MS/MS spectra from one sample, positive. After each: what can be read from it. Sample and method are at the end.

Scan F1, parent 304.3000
mz 304.300, y 100, ion precursor
mz 212.237, y 16, ion C14H30N+ (C7H8 lost)
mz 91.055, y 11, ion C7H7+
mz 219.174, y 4
mz 58.068, y 3
mz 203.144, y 1
Interpretation: Ion formula C21H38N+; adduct and structure open. Class: Benzene and substituted derivatives. Eluted at 0.9 min.

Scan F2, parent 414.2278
mz 397.203, y 100, ion C24H29O5+ (NH3 lost)
mz 119.086, y 75, ion C9H11+
mz 414.229, y 57, ion precursor
mz 263.126, y 34, ion C15H19O4+
mz 135.081, y 16, ion C9H11O+
mz 133.065, y 5, ion C9H9O+
mz 247.133, y 4
mz 199.111, y 3
mz 129.054, y 3
mz 207.103, y 3
Interpretation: C24H32NO5+; most likely C24H28O5 as [M+NH4]+. No structure assigned. Eluted at 0.9 min.

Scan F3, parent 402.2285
mz 133.065, y 100, ion C9H9O+
mz 251.128, y 83, ion C14H19O4+
mz 385.203, y 30, ion C23H29O5+ (NH3 lost)
mz 402.229, y 16, ion precursor
mz 235.132, y 6, ion C14H19O3+
mz 367.199, y 2
mz 105.070, y 2
mz 171.115, y 2
mz 59.063, y 2
Interpretation: Tentative composition C23H32NO5+. Eluted at 0.9 min.

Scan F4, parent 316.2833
mz 281.247, y 100, ion C18H33O2+ (H2O + NH3 lost)
mz 299.260, y 62, ion C18H35O3+ (NH3 lost)
mz 263.236, y 17, ion C18H31O+ (2 H2O + NH3 lost)
mz 316.286, y 16, ion precursor
mz 245.227, y 10, ion C18H29+ (H9NO3 lost)
mz 253.252, y 6, ion C17H33O+ (CH5NO2 lost)
mz 81.070, y 4, ion C6H9+
mz 97.101, y 4
mz 123.116, y 3
mz 141.127, y 3
Interpretation: C18H38NO3+; most likely C18H34O3 as [M+NH4]+. No structure assigned. Class: Fatty Acyls. Eluted at 1.1 min.
Structure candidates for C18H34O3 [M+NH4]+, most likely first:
  10-Oxooctadecanoic acid, CCCCCCCCC(=O)CCCCCCCCC(=O)O 19%
  FA 18:1+1O, CCCCCCCCC1OC1CCCCCCCC(=O)O 13%
  9-Oxooctadecanoic acid, CCCCCCCCCC(=O)CCCCCCCC(=O)O 10%
  8-oxo-octadecanoic acid, CCCCCCCCCCC(=O)CCCCCCC(=O)O 3%
  12-Oxooctadecanoic acid, CCCCCCC(=O)CCCCCCCCCCC(=O)O 3%
  not listed 52%

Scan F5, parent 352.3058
mz 335.280, y 100, ion C18H39O5+ (NH3 lost)
mz 352.308, y 28, ion precursor
mz 195.122, y 14, ion C8H19O5+
mz 74.098, y 14
mz 133.088, y 7
mz 89.061, y 7
mz 177.113, y 6
mz 85.101, y 2
Interpretation: C18H42NO5+; most likely C18H38O5 as [M+NH4]+. No structure assigned. Eluted at 1.2 min.
Structure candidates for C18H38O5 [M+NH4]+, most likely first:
  2-[2-[2-(2-decoxyethoxy)ethoxy]ethoxy]ethanol, CCCCCCCCCCOCCOCCOCCOCCO 49%
  2-[2-[2-[2-(8-methylnonoxy)ethoxy]ethoxy]ethoxy]ethanol, CC(C)CCCCCCCOCCOCCOCCOCCO 4%
  not listed 47%

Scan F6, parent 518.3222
mz 518.323, y 100, ion precursor
mz 459.250, y 88, ion C21H41NaO7P+ (C3H9N lost)
mz 313.275, y 13, ion C19H37O3+
mz 104.107, y 10, ion C5H14NO+
mz 146.981, y 7, ion C2H5NaO4P+
mz 415.224, y 2
Interpretation: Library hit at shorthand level: LPC 16:0 | C24H50NO7P | [M+Na]+. Eluted at 1.5 min.

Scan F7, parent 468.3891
mz 468.391, y 100, ion precursor
mz 283.176, y 61, ion C12H27O7+
mz 451.364, y 23, ion C24H51O7+ (NH3 lost)
mz 133.086, y 12
mz 89.060, y 8
mz 177.112, y 7
mz 239.152, y 2
mz 195.122, y 2
Interpretation: C24H54NO7+; most likely C24H50O7 as [M+NH4]+. No structure assigned. Class: Organooxygen compounds. Eluted at 1.7 min.
Structure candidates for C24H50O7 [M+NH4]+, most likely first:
  Hexaethylene glycol monododecyl ether, CCCCCCCCCCCCOCCOCCOCCOCCOCCOCCO 45%
  CCCCCCCCCCC(C)OCCOCCOCCOCCOCCOCCO (in silico) 4%
  CCCCCCCC(CCCC)OCCOCCOCCOCCOCCOCCO 3%
  not listed 48%

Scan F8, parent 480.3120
mz 339.290, y 100, ion C21H39O3+
mz 462.301, y 28
mz 308.296, y 6, ion C20H38NO+
mz 419.257, y 5, ion C21H40O6P+ (C2H7NO lost)
mz 184.073, y 4
mz 104.107, y 4
mz 240.100, y 4
mz 478.797, y 3
mz 181.026, y 3
mz 124.999, y 2
Interpretation: Level 3: LPE 18:1 | C23H46NO7P | [M+H]+. Eluted at 1.8 min.

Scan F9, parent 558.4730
mz 281.247, y 100, ion C18H33O2+
mz 317.269, y 67, ion C18H37O4+
mz 558.470, y 57, ion precursor
mz 541.446, y 46, ion C32H61O6+ (NH3 lost)
mz 523.437, y 44, ion C32H59O5+ (H2O + NH3 lost)
mz 299.259, y 29, ion C18H35O3+
mz 263.238, y 15, ion C18H31O+
mz 505.426, y 11, ion C32H57O4+ (2 H2O + NH3 lost)
mz 207.176, y 11
mz 245.226, y 11, ion C18H29+
Interpretation: Tentative composition C32H64NO6+. Eluted at 1.8 min.

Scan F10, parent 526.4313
mz 526.433, y 100, ion precursor
mz 327.202, y 52, ion C14H31O8+
mz 509.405, y 14, ion C27H57O8+ (NH3 lost)
mz 133.086, y 11
mz 177.111, y 6
mz 89.060, y 6
mz 509.188, y 4
mz 283.175, y 2, ion C12H27O7+
mz 239.149, y 2
mz 221.137, y 2
Interpretation: C27H60NO8+; most likely C27H56O8 as [M+NH4]+. No structure assigned. Class: Organooxygen compounds. Eluted at 2.0 min.

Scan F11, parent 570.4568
mz 570.459, y 100, ion precursor
mz 371.228, y 31, ion C16H35O9+
mz 553.433, y 8, ion C29H61O9+ (NH3 lost)
mz 512.363, y 7
mz 133.086, y 6, ion C6H13O3+
mz 177.112, y 4, ion C8H17O4+
mz 511.280, y 4
mz 89.060, y 3, ion C4H9O2+
mz 511.366, y 1
mz 327.202, y 1
Interpretation: C29H64NO9+; most likely C29H60O9 as [M+NH4]+. No structure assigned. Eluted at 2.0 min.
Structure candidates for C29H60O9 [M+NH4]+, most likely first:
  CCCCCCCCCCCC(C)OCCOCCOCCOCCOCCOCCOCCOCCO 23%
  CCCCCCCCCCCCCOCCOCCOCCOCCOCCOCCOCCOCCO 6%
  CCCCCCC(CCCCCC)OCCOCCOCCOCCOCCOCCOCCOCCO (in silico) 3%
  not listed 68%

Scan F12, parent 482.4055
mz 482.406, y 100, ion precursor
mz 283.176, y 81, ion C12H27O7+
mz 465.380, y 33, ion C25H53O7+ (NH3 lost)
mz 133.086, y 18
mz 89.061, y 11
mz 177.111, y 11
mz 239.150, y 3
mz 195.123, y 3
Interpretation: C25H56NO7+; most likely C25H52O7 as [M+NH4]+. No structure assigned. Class: Organooxygen compounds. Eluted at 2.1 min.
Structure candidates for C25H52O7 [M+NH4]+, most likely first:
  CCCCCCCCCCCCCOCCOCCOCCOCCOCCOCCO 22%
  CCCCCCCCCCCC(C)OCCOCCOCCOCCOCCOCCO (in silico) 10%
  not listed 68%

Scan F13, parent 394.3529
mz 195.123, y 100, ion C8H19O5+
mz 377.327, y 73, ion C21H45O5+ (NH3 lost)
mz 394.354, y 54, ion precursor
mz 133.085, y 16
mz 89.060, y 13
mz 177.112, y 6
mz 151.097, y 4
Interpretation: C21H48NO5+; most likely C21H44O5 as [M+NH4]+. No structure assigned. Eluted at 2.1 min.
Structure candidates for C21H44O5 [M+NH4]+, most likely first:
  2-[2-[2-(2-tridecoxyethoxy)ethoxy]ethoxy]ethanol, CCCCCCCCCCCCCOCCOCCOCCOCCO 26%
  2-[2-[2-[2-(11-methyldodecoxy)ethoxy]ethoxy]ethoxy]ethanol, CC(C)CCCCCCCCCCOCCOCCOCCOCCO 3%
  not listed 71%

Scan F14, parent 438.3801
mz 438.380, y 100, ion precursor
mz 239.149, y 98, ion C10H23O6+
mz 421.354, y 60, ion C23H49O6+ (NH3 lost)
mz 133.085, y 21
mz 89.060, y 13
mz 177.111, y 7
mz 195.122, y 3
mz 151.096, y 2
Interpretation: C23H52NO6+; most likely C23H48O6 as [M+NH4]+. No structure assigned. Class: Organooxygen compounds. Eluted at 2.2 min.
Structure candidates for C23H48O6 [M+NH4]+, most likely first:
  2-[2-[2-[2-(2-tridecoxyethoxy)ethoxy]ethoxy]ethoxy]ethanol, CCCCCCCCCCCCCOCCOCCOCCOCCOCCO 20%
  CCCCCCCCCCCC(C)OCCOCCOCCOCCOCCO (in silico) 8%
  CC(C)CC(C)CCCC(C)CCOCCOCCOCCOCCOCCO 3%
  not listed 69%

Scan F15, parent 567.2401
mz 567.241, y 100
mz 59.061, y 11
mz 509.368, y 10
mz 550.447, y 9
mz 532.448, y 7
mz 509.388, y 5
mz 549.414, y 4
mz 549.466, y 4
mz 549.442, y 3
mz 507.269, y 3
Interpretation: Unassigned. Eluted at 2.2 min.

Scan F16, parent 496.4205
mz 496.422, y 100, ion precursor
mz 283.176, y 67, ion C12H27O7+
mz 479.396, y 23, ion C26H55O7+ (NH3 lost)
mz 133.086, y 13
mz 89.060, y 8
mz 177.112, y 7
mz 184.073, y 5
mz 239.148, y 2
mz 478.330, y 2
mz 195.122, y 2
Interpretation: C26H58NO7+; most likely C26H54O7 as [M+NH4]+. No structure assigned. Class: Organooxygen compounds. Eluted at 2.5 min.
Structure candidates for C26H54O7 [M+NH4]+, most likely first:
  3,6,9,12,15,18-Hexaoxadotriacontan-1-ol, CCCCCCCCCCCCCCOCCOCCOCCOCCOCCOCCO 30%
  CCCCCCCCCCCCC(C)OCCOCCOCCOCCOCCOCCO (in silico) 7%
  not listed 63%

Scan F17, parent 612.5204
mz 577.486, y 100, ion C36H65O5+ (H2O + NH3 lost)
mz 595.495, y 76, ion C36H67O6+ (NH3 lost)
mz 559.474, y 42, ion C36H63O4+ (2 H2O + NH3 lost)
mz 612.522, y 32, ion precursor
mz 279.233, y 28, ion C18H31O2+
mz 435.350, y 16
mz 315.255, y 14, ion C21H33NO+•
mz 405.374, y 13, ion C27H49O2+
mz 297.244, y 12, ion C21H31N+•
mz 391.359, y 10, ion C26H47O2+
Interpretation: C36H70NO6+; most likely C36H66O6 as [M+NH4]+. No structure assigned. Eluted at 2.6 min.

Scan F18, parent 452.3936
mz 452.397, y 100, ion precursor
mz 239.150, y 81, ion C10H23O6+
mz 435.370, y 55, ion C24H51O6+ (NH3 lost)
mz 133.086, y 16
mz 89.060, y 10
mz 177.111, y 5
mz 195.121, y 3
mz 151.097, y 2
Interpretation: C24H54NO6+; most likely C24H50O6 as [M+NH4]+. No structure assigned. Class: Organooxygen compounds. Eluted at 2.6 min.
Structure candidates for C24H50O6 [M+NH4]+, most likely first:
  CCCCCCCCCCCCCCOCCOCCOCCOCCOCCO 43%
  CCCCCCCCCCCCC(C)OCCOCCOCCOCCOCCO (in silico) 5%
  not listed 52%

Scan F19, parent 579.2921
mz 301.141, y 100, ion C16H22NaO4+
mz 579.289, y 22, ion precursor
mz 561.494, y 5
mz 543.485, y 5
mz 561.471, y 3
mz 519.258, y 2
mz 59.062, y 2
Interpretation: Ion formula C32H44NaO8+; adduct and structure open. Eluted at 2.9 min.

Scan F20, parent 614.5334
mz 281.249, y 100, ion C18H33O2+
mz 317.268, y 89, ion C18H37O4+
mz 614.536, y 47, ion precursor
mz 597.513, y 39
mz 299.259, y 37, ion C18H35O3+
mz 579.499, y 36, ion C36H67O5+ (H2O + NH3 lost)
mz 263.236, y 26, ion C18H31O+
mz 561.489, y 14, ion C36H65O4+ (2 H2O + NH3 lost)
mz 245.226, y 13, ion C18H29+
mz 179.143, y 3
Interpretation: C36H72NO6+; most likely C36H68O6 as [M+NH4]+. No structure assigned. Eluted at 2.9 min.

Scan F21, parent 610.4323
mz 610.431, y 100, ion precursor
mz 417.373, y 57, ion C28H49O2+
mz 151.075, y 22, ion C9H11O2+
mz 557.384, y 18, ion C34H53O6+ (2 H2O + NH3 lost)
mz 482.379, y 9
mz 441.370, y 3
mz 593.411, y 3
mz 593.475, y 3
mz 575.473, y 3
mz 175.076, y 2, ion C11H11O2+
Interpretation: C34H60NO8+; most likely C34H56O8 as [M+NH4]+. No structure assigned. Class: Prenol lipids. Eluted at 3.0 min.
Structure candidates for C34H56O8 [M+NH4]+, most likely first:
  Cc1c(OC2OC(C(=O)O)C(O)C(O)C2O)cc2c(c1C)OC(C)(CCCC(C)CCCC(C)CCCC(C)C)CC2 (in silico) 19%
  not listed 81%

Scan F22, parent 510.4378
mz 510.438, y 100, ion precursor
mz 493.409, y 46, ion C27H57O7+ (NH3 lost)
mz 184.073, y 8
mz 133.085, y 7
mz 283.181, y 6
mz 89.060, y 4
mz 104.106, y 4
mz 177.111, y 4
mz 492.336, y 3
mz 475.394, y 2
Interpretation: C27H60NO7+; most likely C27H56O7 as [M+NH4]+. No structure assigned. Class: Organooxygen compounds. Eluted at 3.0 min.
Structure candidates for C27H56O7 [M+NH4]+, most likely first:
  CCCCCCCCCCCCCCCOCCOCCOCCOCCOCCOCCO 51%
  not listed 49%

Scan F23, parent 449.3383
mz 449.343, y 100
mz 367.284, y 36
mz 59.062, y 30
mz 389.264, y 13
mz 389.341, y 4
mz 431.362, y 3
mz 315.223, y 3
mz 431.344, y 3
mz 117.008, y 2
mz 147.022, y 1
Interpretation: No annotation. Eluted at 3.1 min.

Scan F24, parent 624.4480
mz 431.389, y 100, ion C29H51O2+
mz 624.444, y 88, ion precursor
mz 165.091, y 32, ion C10H13O2+
mz 607.423, y 15, ion C35H59O8+ (NH3 lost)
Interpretation: C35H62NO8+; most likely C35H58O8 as [M+NH4]+. No structure assigned. Class: Prenol lipids. Eluted at 3.2 min.
Structure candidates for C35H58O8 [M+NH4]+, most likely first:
  Cc1c(C)c2c(c(C)c1OC1OC(C(=O)O)C(O)C(O)C1O)CCC(C)(CCCC(C)CCCC(C)CCCC(C)C)O2 (in silico) 23%
  not listed 77%

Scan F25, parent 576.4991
mz 559.473, y 100, ion C36H63O4+ (NH3 lost)
mz 576.499, y 96, ion precursor
mz 279.233, y 66, ion C18H31O2+
mz 541.463, y 13, ion C36H61O3+ (H2O + NH3 lost)
mz 523.451, y 5, ion C36H59O2+ (2 H2O + NH3 lost)
mz 447.351, y 4
mz 209.153, y 3
mz 137.133, y 2
mz 261.222, y 2
mz 173.132, y 2
Interpretation: C36H66NO4+; most likely C36H62O4 as [M+NH4]+. No structure assigned. Class: Fatty Acyls. Eluted at 4.0 min.

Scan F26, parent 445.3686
mz 445.370, y 100, ion precursor
mz 428.365, y 19, ion C29H48O2+•
mz 417.378, y 13
mz 427.356, y 11, ion C29H47O2+ (H2O lost)
mz 403.359, y 9, ion C27H47O2+ (C2H2O lost)
mz 385.345, y 7, ion C27H45O+ (C2H4O2 lost)
mz 399.360, y 5, ion C28H47O+ (CH2O2 lost)
mz 137.059, y 4, ion C8H9O2+
mz 307.303, y 3
mz 139.074, y 2
Interpretation: Ion formula C29H49O3+; adduct and structure open. Eluted at 4.9 min.
Structure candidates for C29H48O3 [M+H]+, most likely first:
  CC(=O)Oc1cc(C)c2c(c1)CCC(C)(CCCC(C)CCCC(C)CCCC(C)C)O2 10%
  CC(=CCC1=C(C)C(=O)C2(C)OC2(C)C1=O)CCCC(C)CCCC(C)CCCC(C)C 4%
  not listed 86%

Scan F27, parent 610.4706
mz 431.395, y 100
mz 610.466, y 56, ion precursor
mz 165.092, y 20, ion C10H13O2+
mz 593.458, y 13
mz 593.431, y 10
mz 550.307, y 6
mz 111.122, y 4
mz 180.084, y 3
mz 575.474, y 2
Interpretation: Ion formula C35H64NO7+; adduct and structure open. Class: Prenol lipids. Eluted at 5.0 min.

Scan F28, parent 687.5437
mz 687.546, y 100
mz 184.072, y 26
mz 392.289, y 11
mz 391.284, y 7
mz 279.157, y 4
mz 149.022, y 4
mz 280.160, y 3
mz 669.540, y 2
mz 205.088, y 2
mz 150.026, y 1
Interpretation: Lipid: SM 33:2;O2 (C38H75N2O6P, [M+H]+). Sum composition; the individual chains are not resolved. Eluted at 5.0 min.

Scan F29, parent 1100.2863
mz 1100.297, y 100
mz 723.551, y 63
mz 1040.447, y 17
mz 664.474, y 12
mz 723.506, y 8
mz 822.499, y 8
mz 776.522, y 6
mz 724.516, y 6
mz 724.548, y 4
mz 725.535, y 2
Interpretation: Unassigned. Eluted at 5.3 min.

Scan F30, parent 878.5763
mz 601.520, y 100, ion C39H69O4+
mz 861.548, y 11, ion C45H82O13P+ (NH3 lost)
mz 860.619, y 3
mz 796.559, y 3
mz 861.590, y 3
mz 818.546, y 3
mz 184.071, y 2
Interpretation: Fragments are those of a phosphatidylinositol. Mass fits PI 36:3, C45H81O13P, as [M+NH4]+. Eluted at 5.5 min.

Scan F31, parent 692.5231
mz 692.523, y 100, ion precursor
mz 184.073, y 22, ion C5H15NO4P+
mz 414.271, y 11
mz 413.268, y 7, ion C19H42O7P+
mz 302.147, y 3
mz 301.141, y 3, ion C11H26O7P+
mz 185.075, y 2
mz 390.372, y 1, ion C26H48NO+
mz 608.321, y 1
mz 690.328, y 1
Interpretation: phosphatidylcholine; PC 29:0; C37H74NO8P; [M+H]+. Sum composition; the individual chains are not resolved. Eluted at 5.7 min.

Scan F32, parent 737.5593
mz 737.558, y 100, ion precursor
mz 678.486, y 22, ion C37H70NNaO6P+ (C3H9N lost)
mz 554.487, y 15
mz 579.544, y 1
mz 735.210, y 1
mz 146.982, y 1
mz 575.534, y 1
Interpretation: C40H79N2NaO6P+; most likely C40H79N2O6P as [M+Na]+. No structure assigned. Eluted at 5.7 min.

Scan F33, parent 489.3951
mz 489.395, y 100, ion precursor
mz 429.374, y 63, ion C29H49O2+ (C2H4O2 lost)
mz 177.091, y 12, ion C11H13O2+
mz 191.143, y 4, ion C13H19O+
mz 149.098, y 3
mz 165.092, y 3, ion C10H13O2+
mz 131.085, y 3, ion C10H11+
mz 233.151, y 3
mz 401.379, y 3, ion C28H49O+ (C3H4O3 lost)
mz 317.245, y 2
Interpretation: Ion formula C31H53O4+; adduct and structure open. Eluted at 5.7 min.

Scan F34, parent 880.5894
mz 603.535, y 100, ion C39H71O4+
mz 880.595, y 34, ion precursor
mz 863.564, y 14, ion C45H84O13P+ (NH3 lost)
mz 863.623, y 13
mz 845.616, y 9
mz 780.555, y 8, ion C44H79NO8P+
mz 521.510, y 7
mz 863.655, y 4
mz 845.651, y 3
mz 184.074, y 3
Interpretation: [M+NH4]+ of PI 36:2, C45H83O13P (rule-based lipid annotation). Sum composition; the individual chains are not resolved. Eluted at 5.8 min.

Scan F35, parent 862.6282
mz 862.627, y 100, ion precursor
mz 844.617, y 70, ion C46H86NO12+ (H2O lost)
mz 520.509, y 55, ion C34H66NO2+
mz 804.552, y 16
mz 264.268, y 13, ion C18H34N+
mz 538.519, y 10, ion C34H68NO3+
mz 502.500, y 6, ion C34H64NO+
mz 682.570, y 3
mz 744.549, y 3
mz 745.465, y 2
Interpretation: Level 3: C46H87NO13 | [M+H]+ | Hex2Cer 18:1;O2/16:0 or isomer. (dihexosylceramide). Eluted at 5.9 min.

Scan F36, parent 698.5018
mz 681.474, y 100, ion C42H65O7+ (NH3 lost)
mz 698.502, y 52, ion precursor
mz 119.086, y 15, ion C9H11+
mz 547.400, y 4, ion C33H55O6+
mz 413.327, y 2
Interpretation: Tentative composition C42H68NO7+. Eluted at 6.1 min.

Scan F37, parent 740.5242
mz 599.505, y 100, ion C39H67O4+
mz 740.526, y 64, ion precursor
mz 313.275, y 10, ion C19H37O3+
Interpretation: Ion formula C41H75NO8P+; adduct and structure open. Eluted at 6.4 min.

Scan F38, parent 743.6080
mz 743.605, y 100, ion precursor
mz 184.073, y 24, ion C5H15NO4P+
mz 602.519, y 22
mz 601.526, y 1
mz 601.505, y 1
mz 725.607, y 1
Interpretation: [M+H]+ of SM 37:2;O2, C42H83N2O6P (rule-based lipid annotation). Sum composition; the individual chains are not resolved. Eluted at 6.4 min.

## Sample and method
Run type: pooled QC
Method: reversed-phase LC-MS positive mode QTOF
Data set: Metabolomics Workbench ST000743 - GNPS - Metabolomics of bariatric weight loss
Tags: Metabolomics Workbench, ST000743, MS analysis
